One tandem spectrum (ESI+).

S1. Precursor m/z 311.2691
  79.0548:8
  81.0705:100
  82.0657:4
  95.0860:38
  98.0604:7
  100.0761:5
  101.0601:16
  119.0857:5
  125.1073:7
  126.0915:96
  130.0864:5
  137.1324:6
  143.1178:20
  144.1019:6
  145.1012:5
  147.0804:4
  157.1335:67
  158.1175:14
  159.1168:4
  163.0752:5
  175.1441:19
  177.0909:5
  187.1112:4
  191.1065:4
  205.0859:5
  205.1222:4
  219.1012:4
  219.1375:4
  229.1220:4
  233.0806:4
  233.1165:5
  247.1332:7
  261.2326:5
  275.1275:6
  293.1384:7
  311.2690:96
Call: Formula only (level 4): ion C18H35N2O2+; adduct uncertain. tR 5.1 min.
Assigned peaks: 79.0548 = C6H7+; 81.0705 = C6H9+; 82.0657 = C5H8N+; 95.0860 = C7H11+; 98.0604 = C5H8NO+; 100.0761 = C5H10NO+; 101.0601 = C5H9O2+; 119.0857 = C9H11+; 125.1073 = C7H13N2+; 126.0915 = C7H12NO+; 130.0864 = C6H12NO2+; 137.1324 = C10H17+; 143.1178 = C7H15N2O+; 144.1019 = C7H14NO2+; 147.0804 = C10H11O+; 157.1335 = C8H17N2O+; 158.1175 = C8H16NO2+; 159.1168 = C12H15+; 163.0752 = C10H11O2+; 175.1441 = C8H19N2O2+; 261.2326 = C17H29N2+ (loss of CH6O2); 311.2690 = C18H35N2O2+ precursor

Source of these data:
Source given for the study: environmental samples
MS platform: Q Exactive
Study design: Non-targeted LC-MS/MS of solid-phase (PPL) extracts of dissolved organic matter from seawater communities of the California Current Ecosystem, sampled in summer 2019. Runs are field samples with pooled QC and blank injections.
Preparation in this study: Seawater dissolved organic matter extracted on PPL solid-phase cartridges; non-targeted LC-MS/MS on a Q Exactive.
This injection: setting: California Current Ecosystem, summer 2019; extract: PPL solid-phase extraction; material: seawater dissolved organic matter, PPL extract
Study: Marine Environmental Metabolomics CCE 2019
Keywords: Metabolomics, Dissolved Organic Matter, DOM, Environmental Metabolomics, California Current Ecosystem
